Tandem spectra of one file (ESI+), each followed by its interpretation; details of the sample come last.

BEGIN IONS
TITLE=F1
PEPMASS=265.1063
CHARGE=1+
68.9981 14 C3HO2+
103.0538 14 C8H7+
105.0683 9 C8H9+
107.0487 10 C7H7O+
121.0398 8
123.0779 8
131.0492 18 C9H7O+
135.0423 11 C8H7O2+
136.0471 8
137.0229 48 C7H5O3+
163.0372 30 C9H7O3+
177.0527 100 C10H9O3+ loss of C4H8O2
187.0385 8 C11H7O3+ loss of C3H10O2
205.0503 18 C11H9O4+ loss of C3H8O
END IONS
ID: Likely formula C14H16O5 ([M+H]+, ion C14H17O5+). Estimated probability 0.94. RT = 2.6 min

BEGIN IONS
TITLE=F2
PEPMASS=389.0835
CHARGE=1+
67.0182 3 C4H3O+
79.0536 3 C6H7+
97.0288 5 C5H5O2+
166.0628 4
185.0418 36
185.0643 4 C5H13O7+
186.0416 4
187.0727 3
191.0690 4
204.1751 3
211.1361 4
227.0322 41
228.0323 8
389.0843 100 precursor
END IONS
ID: Likely formula C17H18O9 ([M+Na]+, ion C17H18NaO9+). Estimated probability 0.92. RT = 2.6 min

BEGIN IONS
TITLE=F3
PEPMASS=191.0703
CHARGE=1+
77.0381 25 C6H5+
91.0542 37 C7H7+
102.0464 51
105.0442 18
115.0533 45 C9H7+ loss of C2H4O3
121.0644 61 C8H9O+ loss of C3H2O2
130.0416 16
131.0501 18 C9H7O+ loss of C2H4O2
145.0629 35 C10H9O+ loss of CH2O2
147.0437 30 C9H7O2+ loss of C2H4O
163.0745 25 C10H11O2+ loss of CO
173.0595 16 C11H9O2+ loss of H2O
176.0461 62
191.0686 100 precursor
END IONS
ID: Composition C11H11O3+; not identified further. Estimated probability 1.00. RT = 2.6 min

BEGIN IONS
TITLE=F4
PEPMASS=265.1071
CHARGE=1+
103.0547 13 C8H7+
107.0117 7
107.0481 22 C7H7O+
109.0269 9 C6H5O2+
121.0266 10 C7H5O2+
135.0486 11
137.0216 11 C7H5O3+
137.0365 8
137.0779 8
155.0688 11 C8H11O3+
163.0385 22 C9H7O3+
177.0538 100 C10H9O3+ loss of C4H8O2
178.0548 10
205.0475 31 C11H9O4+ loss of C3H8O
END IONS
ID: Likely formula C14H16O5 ([M+H]+, ion C14H17O5+). Estimated probability 0.93. RT = 2.6 min

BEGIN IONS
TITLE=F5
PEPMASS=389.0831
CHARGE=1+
84.0150 2
85.0291 3 C4H5O2+
99.0455 2
127.0383 4 C6H7O3+
131.0839 3
163.0756 3 C10H11O2+
167.0853 5 C13H11+
185.0422 31
186.0443 3
191.0710 9 C11H11O3+
197.0919 4 C12H14NaO+
227.0310 35 C11H8NaO4+
228.0360 8
389.0850 100 precursor
END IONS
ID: Likely formula C17H18O9 ([M+Na]+, ion C17H18NaO9+). Estimated probability 0.93. RT = 2.6 min

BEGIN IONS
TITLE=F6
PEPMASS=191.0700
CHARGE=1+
77.0386 29 C6H5+
91.0527 40 C7H7+
102.0459 45
115.0535 72 C9H7+ loss of C2H4O3
121.0644 23 C8H9O+ loss of C3H2O2
135.0448 17 C8H7O2+ loss of C3H4O
145.0658 26 C10H9O+ loss of CH2O2
147.0432 43 C9H7O2+ loss of C2H4O
155.0607 19
163.0764 27 C10H11O2+ loss of CO
173.0589 32 C11H9O2+ loss of H2O
176.0463 71
177.0511 21
191.0701 100 precursor
END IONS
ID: Composition C11H11O3+; not identified further. Estimated probability 1.00. RT = 2.6 min

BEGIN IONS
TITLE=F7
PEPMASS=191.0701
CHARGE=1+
77.0388 17 C6H5+
91.0539 46 C7H7+
102.0468 38
115.0535 46 C9H7+ loss of C2H4O3
121.0291 12 C7H5O2+ loss of C4H6O
121.0647 40 C8H9O+ loss of C3H2O2
133.0641 23 C9H9O+ loss of C2H2O2
145.0647 24 C10H9O+ loss of CH2O2
147.0449 22 C9H7O2+ loss of C2H4O
161.0616 12
163.0746 38 C10H11O2+ loss of CO
173.0640 12
176.0463 58
191.0693 100 precursor
END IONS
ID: Composition C11H11O3+; not identified further. Estimated probability 1.00. RT = 2.6 min

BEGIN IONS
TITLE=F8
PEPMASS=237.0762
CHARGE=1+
69.0370 9
81.0342 14 C5H5O+
86.0938 7
101.0596 6 C5H9O2+
103.0542 7 C8H7+
107.0482 26 C7H7O+
121.0375 7
131.0482 8 C9H7O+
135.0482 6
137.0239 20 C7H5O3+
138.0270 8
163.0374 38 C9H7O3+ loss of C3H6O2
166.0759 6
177.0542 100 C10H9O3+ loss of C2H4O2
END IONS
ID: Likely formula C12H12O5 ([M+H]+, ion C12H13O5+). Estimated probability 0.93. RT = 2.7 min

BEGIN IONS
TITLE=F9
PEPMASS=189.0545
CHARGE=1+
55.0175 10 C3H3O+
65.0384 11 C5H5+
74.0152 10
77.0376 13 C6H5+
89.0387 22 C7H5+
96.9950 14
105.0435 11
115.0546 65 C9H7+ loss of C2H2O3
121.0287 71 C7H5O2+ loss of C4H4O
122.0326 18
133.0635 14 C9H9O+ loss of C2O2
161.0591 100 C10H9O2+ loss of CO
171.0460 11
189.0545 96 precursor
END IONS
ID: Composition C11H9O3+; not identified further. Class: Naphthalenes. Possibly formed in the source. Estimated probability 1.00. RT = 2.8 min

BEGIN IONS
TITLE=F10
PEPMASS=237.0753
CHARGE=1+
77.0371 13 C6H5+
81.0167 7 CH5O4+
81.0716 8
103.0544 8 C8H7+
105.0421 15
107.0477 22 C7H7O+
117.0316 8 C8H5O+
121.0661 7
137.0238 39 C7H5O3+
145.0384 9
163.0385 43 C9H7O3+ loss of C3H6O2
177.0544 100 C10H9O3+ loss of C2H4O2
178.0562 12
210.0899 8
END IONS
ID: Likely formula C12H12O5 ([M+H]+, ion C12H13O5+). Estimated probability 0.92. RT = 2.8 min

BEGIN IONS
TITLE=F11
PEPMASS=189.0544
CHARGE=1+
63.0241 7 C5H3+
65.0382 15 C5H5+
69.0693 7
89.0376 30 C7H5+
90.0369 7
91.0546 7 C7H7+ loss of C4H2O3
103.0553 20 C8H7+ loss of C3H2O3
115.0542 56 C9H7+ loss of C2H2O3
116.0567 9
121.0284 89 C7H5O2+ loss of C4H4O
133.0647 31 C9H9O+ loss of C2O2
161.0593 98 C10H9O2+ loss of CO
162.0619 8
189.0539 100 precursor
END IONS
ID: Composition C11H9O3+; not identified further. Class: Naphthalenes. Possibly formed in the source. Estimated probability 1.00. RT = 2.8 min

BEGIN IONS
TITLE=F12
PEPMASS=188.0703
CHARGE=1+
46.0639 6
89.0379 24 C7H5+ loss of C4H5NO2
105.0718 9
115.0539 39 C9H7+ loss of C2H3NO2
120.0423 7 C7H6NO+ loss of C4H4O
121.0270 14 C7H5O2+ loss of C4H5N
121.0420 7
130.0674 7
132.0780 12
144.0529 6
160.0739 32 C10H10NO+ loss of CO
161.0600 18 C10H9O2+ loss of HCN
161.0756 9
188.0706 100 precursor
END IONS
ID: Composition C11H10NO2+; not identified further. Estimated probability 0.98. RT = 2.9 min

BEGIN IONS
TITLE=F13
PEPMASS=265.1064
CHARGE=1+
77.0384 6 C6H5+
86.0952 6
91.0526 6 C7H7+
107.0489 15 C7H7O+
121.0393 9
135.0443 7 C8H7O2+
137.0234 22 C7H5O3+
138.0300 5
163.0382 20 C9H7O3+
164.0412 6
176.8244 7
177.0543 100 C10H9O3+ loss of C4H8O2
178.0559 13
205.0493 19 C11H9O4+ loss of C3H8O
END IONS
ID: Likely formula C14H16O5 ([M+H]+, ion C14H17O5+). Estimated probability 0.95. RT = 3.0 min

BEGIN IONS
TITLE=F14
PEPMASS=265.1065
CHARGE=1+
71.0125 5 C3H3O2+
79.0539 7 C6H7+
103.0539 5 C8H7+
107.0123 4
107.0490 8 C7H7O+
135.0425 6 C8H7O2+
137.0229 39 C7H5O3+
138.0245 5
163.0400 21
164.0411 6
177.0541 100 C10H9O3+ loss of C4H8O2
178.0598 9
205.0492 22 C11H9O4+ loss of C3H8O
223.0619 7
END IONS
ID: Likely formula C14H16O5 ([M+H]+, ion C14H17O5+). Estimated probability 0.96. RT = 3.0 min

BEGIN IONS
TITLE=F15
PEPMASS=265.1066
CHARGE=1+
81.0323 5 C5H5O+
103.0543 4
107.0119 5
107.0490 15 C7H7O+
109.0271 5 C6H5O2+
131.0492 4 C9H7O+
135.0426 5 C8H7O2+
137.0233 23 C7H5O3+
163.0393 27 C9H7O3+
164.0425 4
177.0547 100 C10H9O3+ loss of C4H8O2
178.0574 9
205.0492 13 C11H9O4+ loss of C3H8O
223.0600 4 C11H11O5+ loss of C3H6
END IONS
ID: Likely formula C14H16O5 ([M+H]+, ion C14H17O5+). Estimated probability 0.98. RT = 3.1 min

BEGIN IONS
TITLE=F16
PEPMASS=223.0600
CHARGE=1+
65.0399 10 C5H5+
70.8859 11
71.9661 8
77.0378 19 C6H5+
89.0383 9 C7H5+
91.0540 23 C7H7+
105.0445 11
107.0491 15 C7H7O+
131.0477 16 C9H7O+ loss of C2H4O4
135.0461 8
137.0232 12 C7H5O3+ loss of C4H6O2
163.0380 51 C9H7O3+ loss of C2H4O2
177.0547 100 C10H9O3+ loss of CH2O2
206.0523 8
END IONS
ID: Likely formula C11H10O5 ([M+H]+, ion C11H11O5+). Estimated probability 0.89. RT = 3.1 min

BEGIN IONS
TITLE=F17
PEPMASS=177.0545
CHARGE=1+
51.0213 7 C4H3+
59.0498 10
81.0316 19 C5H5O+ loss of C5H4O2
105.0427 11
109.0253 6
118.0856 8
127.0364 8
131.0493 9 C9H7O+ loss of CH2O2
132.0452 7
135.0438 19 C8H7O2+ loss of C2H2O
137.0236 100 C7H5O3+ loss of C3H4
138.0237 10
149.0232 7 C8H5O3+ loss of C2H4
177.0544 41 precursor
END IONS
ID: Composition C10H9O3+; not identified further. Estimated probability 1.00. RT = 3.1 min

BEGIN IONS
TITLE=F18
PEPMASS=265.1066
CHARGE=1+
77.0381 4 C6H5+
79.0534 3
103.0541 5 C8H7+
107.0123 3
107.0485 14 C7H7O+
109.0285 5 C6H5O2+
121.0273 4
135.0433 7 C8H7O2+
137.0228 34 C7H5O3+
163.0382 29 C9H7O3+
177.0542 100 C10H9O3+ loss of C4H8O2
178.0579 10
205.0500 12 C11H9O4+ loss of C3H8O
223.0605 7 C11H11O5+ loss of C3H6
END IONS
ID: Likely formula C14H16O5 ([M+H]+, ion C14H17O5+). Estimated probability 0.98. RT = 3.1 min

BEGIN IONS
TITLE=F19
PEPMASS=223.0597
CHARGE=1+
77.0383 8 C6H5+
79.0548 11 C6H7+
81.0332 11 C5H5O+
91.0537 18 C7H7+
107.0119 9
107.0474 9 C7H7O+
135.0426 7 C8H7O2+ loss of C3H4O3
136.0127 7
137.0223 35 C7H5O3+ loss of C4H6O2
163.0387 52 C9H7O3+ loss of C2H4O2
177.0547 100 C10H9O3+ loss of CH2O2
178.0584 12
205.0521 8
206.0527 6
END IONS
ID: Likely formula C11H10O5 ([M+H]+, ion C11H11O5+). Estimated probability 0.96. RT = 3.1 min

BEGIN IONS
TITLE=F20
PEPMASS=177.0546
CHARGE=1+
53.0391 9 C4H5+
79.0527 7 C6H7+ loss of C4H2O3
80.9001 6
81.0330 20 C5H5O+ loss of C5H4O2
85.0280 8 C4H5O2+ loss of C6H4O
95.0333 6
95.0839 7
103.0551 12 C8H7+ loss of C2H2O3
131.0495 11 C9H7O+ loss of CH2O2
135.0417 8
137.0232 100 C7H5O3+ loss of C3H4
149.0591 11 C9H9O2+ loss of CO
170.0993 7
177.0553 62 precursor
END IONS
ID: Composition C10H9O3+; not identified further. Estimated probability 1.00. RT = 3.1 min

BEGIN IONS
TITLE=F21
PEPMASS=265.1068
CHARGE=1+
79.0539 3
81.0330 3
103.0537 4
107.0489 12 C7H7O+
109.0282 4 C6H5O2+
121.0286 3
135.0430 5 C8H7O2+
137.0229 31 C7H5O3+
163.0388 28 C9H7O3+
164.0425 5
177.0542 100 C10H9O3+ loss of C4H8O2
178.0574 8
205.0495 14 C11H9O4+ loss of C3H8O
223.0603 5 C11H11O5+ loss of C3H6
END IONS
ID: Likely formula C14H16O5 ([M+H]+, ion C14H17O5+). Estimated probability 0.98. RT = 3.1 min

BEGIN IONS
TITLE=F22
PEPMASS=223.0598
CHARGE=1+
53.0377 6 C4H5+
81.0330 10 C5H5O+
91.0544 7 C7H7+
103.0536 5 C8H7+
105.0461 5
107.0491 13 C7H7O+
123.0427 4 C7H7O2+
127.0382 4
137.0234 17 C7H5O3+ loss of C4H6O2
149.0606 5 C9H9O2+ loss of C2H2O3
163.0390 47 C9H7O3+ loss of C2H4O2
164.0416 10
177.0549 100 C10H9O3+ loss of CH2O2
178.0578 7
END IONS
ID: Likely formula C11H10O5 ([M+H]+, ion C11H11O5+). Estimated probability 0.95. RT = 3.1 min

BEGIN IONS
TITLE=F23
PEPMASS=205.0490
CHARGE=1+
77.0370 8 C6H5+
81.0341 9 C5H5O+
81.0714 9
105.0428 9
105.0683 9 C8H9+ loss of C3O4
107.0124 12
107.0484 18 C7H7O+ loss of C4H2O3
135.0461 7
137.0226 39 C7H5O3+ loss of C4H4O
149.0615 10
162.1263 10
163.0381 100 C9H7O3+ loss of C2H2O
164.0425 8
177.0563 32
END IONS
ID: Composition C11H9O4+; not identified further. Estimated probability 0.98. RT = 3.1 min

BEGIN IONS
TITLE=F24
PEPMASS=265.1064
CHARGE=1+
79.0540 4 C6H7+
81.0335 5 C5H5O+
107.0487 10 C7H7O+
109.0279 3
121.0285 4
131.0480 3
135.0440 5 C8H7O2+
137.0230 24 C7H5O3+
163.0382 26 C9H7O3+
177.0542 100 C10H9O3+ loss of C4H8O2
178.0578 13
205.0482 12 C11H9O4+ loss of C3H8O
206.0524 3
223.0606 4 C11H11O5+ loss of C3H6
END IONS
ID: Likely formula C14H16O5 ([M+H]+, ion C14H17O5+). Estimated probability 0.98. RT = 3.1 min

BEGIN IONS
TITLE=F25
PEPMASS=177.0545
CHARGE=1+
53.0393 10 C4H5+
55.0181 8 C3H3O+
77.0383 11 C6H5+
81.0327 14 C5H5O+ loss of C5H4O2
103.0544 8 C8H7+ loss of C2H2O3
105.0446 8
109.0274 13 C6H5O2+ loss of C4H4O
121.0641 12 C8H9O+ loss of C2O2
131.0483 6
135.0431 8 C8H7O2+ loss of C2H2O
137.0229 100 C7H5O3+ loss of C3H4
149.0596 12
159.0425 6
177.0546 58 precursor
END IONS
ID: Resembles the [M+H]+ spectrum of 4,7-Dihydroxycoumarin (O=c1cc(O)c2ccc(O)cc2o1, m/z 179.0339); the precursor differs by +CH2 -O. That gives C10H8O3 ([M+H]+). The scaffold is a hypothesis. Possibly an in-source product of F19. RT = 3.1 min

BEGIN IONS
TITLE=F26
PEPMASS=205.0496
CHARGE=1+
55.0177 9 C3H3O+
77.0402 19
81.0329 14 C5H5O+
89.0380 9 C7H5+
91.0249 10
95.0859 10
105.0473 9
121.0278 12 C7H5O2+ loss of C4H4O2
131.0469 9 C9H7O+ loss of C2H2O3
137.0004 10
137.0232 28 C7H5O3+ loss of C4H4O
159.0531 9
163.0390 100 C9H7O3+ loss of C2H2O
177.0532 87 C10H9O3+ loss of CO
END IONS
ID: Composition C11H9O4+; not identified further. Estimated probability 0.91. RT = 3.1 min

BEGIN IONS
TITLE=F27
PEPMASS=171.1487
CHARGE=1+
46.0650 100 C2H8N+
55.0554 37 C4H7+
69.0529 10
70.0669 10
72.0443 83 C3H6NO+ loss of C6H13N
78.0408 10
83.0872 36
84.0886 19
89.0694 28 C3H9N2O+ loss of C6H10
109.1006 10 C8H13+ loss of CH6N2O
111.0944 5
117.0728 6
153.0733 9
171.1457 12
END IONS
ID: Likely formula C9H18N2O ([M+H]+, ion C9H19N2O+). Class: Organic carbonic acids and derivatives. Estimated probability 0.95. RT = 3.1 min.
Structure candidates for C9H18N2O [M+H]+, most likely first: 0.37 3-Cyclohexyl-1,1-dimethylurea, CN(C)C(=O)NC1CCCCC1; 0.63 none of these

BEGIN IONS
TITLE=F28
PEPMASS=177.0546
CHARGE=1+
53.0388 14 C4H5+
55.0180 4 C3H3O+
65.0391 5 C5H5+
65.0681 4
77.0384 5 C6H5+
81.0328 10 C5H5O+ loss of C5H4O2
103.0538 15 C8H7+ loss of C2H2O3
107.0121 9
109.0277 5 C6H5O2+ loss of C4H4O
131.0495 5 C9H7O+ loss of CH2O2
137.0230 100 C7H5O3+ loss of C3H4
138.0261 11
149.0598 10 C9H9O2+ loss of CO
177.0538 45 precursor
END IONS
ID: Composition C10H9O3+; not identified further. Estimated probability 1.00. RT = 3.1 min

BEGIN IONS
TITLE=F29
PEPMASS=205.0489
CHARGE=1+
69.0461 20
77.0455 14
83.0845 14
107.0128 12
107.0482 12 C7H7O+ loss of C4H2O3
109.0292 23 C6H5O2+ loss of C5H4O2
122.0966 11
135.0431 14 C8H7O2+ loss of C3H2O2
136.0488 12
137.0223 42 C7H5O3+ loss of C4H4O
138.0275 14
163.0390 100 C9H7O3+ loss of C2H2O
164.0405 17
177.0539 40 C10H9O3+ loss of CO
END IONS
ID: Composition C11H9O4+; not identified further. Estimated probability 0.98. RT = 3.1 min.
Structure candidates for C11H8O4 [M+H]+, most likely first: 0.08 7-acetoxycoumarin, CC(=O)Oc1ccc2ccc(=O)oc2c1; 0.03 (4-oxochromen-7-yl) acetate, CC(=O)Oc1ccc2c(=O)ccoc2c1; 0.89 none of these

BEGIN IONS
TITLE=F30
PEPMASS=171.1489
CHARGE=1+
46.0651 100 C2H8N+
47.0688 6
55.0546 33 C4H7+
59.0620 3
70.0649 11 C4H8N+
72.0442 67 C3H6NO+ loss of C6H13N
73.0499 2
83.0856 19 C6H11+ from *C1CCCCC1
89.0700 31 C3H9N2O+ loss of C6H10
93.0677 4
109.0362 2
111.0917 7 C6H11N2+ loss of C3H8O
111.1072 2
171.1485 13 precursor
END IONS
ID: Best structure, with high confidence: 3-Cyclohexyl-1,1-dimethylurea, CN(C)C(=O)NC1CCCCC1 (C9H18N2O, [M+H]+). Class: Organic carbonic acids and derivatives. Estimated probability 0.91. RT = 3.1 min.
Structure candidates for C9H18N2O [M+H]+, most likely first: 0.91 3-Cyclohexyl-1,1-dimethylurea, CN(C)C(=O)NC1CCCCC1; 0.09 none of these

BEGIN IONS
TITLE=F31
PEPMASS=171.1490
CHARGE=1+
46.0650 100 C2H8N+
55.0540 44 C4H7+
56.0485 3
70.0636 5 C4H8N+
72.0441 56 C3H6NO+ loss of C6H13N
73.0664 4
83.0855 36 C6H11+ from *C1CCCCC1
89.0702 50 C3H9N2O+ loss of C6H10
90.0862 2
90.9739 3
111.0911 11 C6H11N2+ loss of C3H8O
144.0969 3
164.9708 3
171.1460 14
END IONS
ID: Best structure, with high confidence: 3-Cyclohexyl-1,1-dimethylurea, CN(C)C(=O)NC1CCCCC1 (C9H18N2O, [M+H]+). Class: Organic carbonic acids and derivatives. Estimated probability 0.91. RT = 3.1 min.
Structure candidates for C9H18N2O [M+H]+, most likely first: 0.91 3-Cyclohexyl-1,1-dimethylurea, CN(C)C(=O)NC1CCCCC1; 0.09 none of these

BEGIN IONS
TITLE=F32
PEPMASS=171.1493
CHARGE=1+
46.0650 100 C2H8N+
55.0543 28 C4H7+
55.0751 4
56.0587 4
70.0651 12 C4H8N+
72.0447 73 C3H6NO+ loss of C6H13N
73.0424 4
82.9474 4
83.0856 34 C6H11+ from *C1CCCCC1
89.0715 18 C3H9N2O+ loss of C6H10
109.0746 4 C6H9N2+ loss of C3H10O
111.0917 7 C6H11N2+ loss of C3H8O
112.1199 4
171.1520 5
END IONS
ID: Best structure, with high confidence: 3-Cyclohexyl-1,1-dimethylurea, CN(C)C(=O)NC1CCCCC1 (C9H18N2O, [M+H]+). Estimated probability 0.90. RT = 3.2 min.
Structure candidates for C9H18N2O [M+H]+, most likely first: 0.90 3-Cyclohexyl-1,1-dimethylurea, CN(C)C(=O)NC1CCCCC1; 0.10 none of these

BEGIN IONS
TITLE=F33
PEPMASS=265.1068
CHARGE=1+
77.0383 7 C6H5+
103.0539 10 C8H7+
105.0450 7
107.0481 5 C7H7O+
121.0643 10 C8H9O+
131.0488 5 C9H7O+
135.0442 8 C8H7O2+
137.0231 10 C7H5O3+
149.0586 9 C9H9O2+
163.0394 8 C9H7O3+
177.0545 100 C10H9O3+ loss of C4H8O2
178.0572 13
205.0500 29 C11H9O4+ loss of C3H8O
223.0600 6 C11H11O5+ loss of C3H6
END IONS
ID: Likely formula C14H16O5 ([M+H]+, ion C14H17O5+). Estimated probability 0.90. RT = 3.3 min

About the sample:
Organism: Nepenthes x ventrata
Acquired on: Bruker Daltonics maXis series
Treatment: fed Drosophila melanogaster
Time: 72 h
Material: pitcher tissue
Extract: non-polar (MTBE)
Method: diluted 1:10 injection, positive mode
Dataset: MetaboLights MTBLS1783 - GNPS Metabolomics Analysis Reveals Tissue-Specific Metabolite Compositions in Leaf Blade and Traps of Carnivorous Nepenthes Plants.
Keywords: GNPS Metabolomics MetaboLights
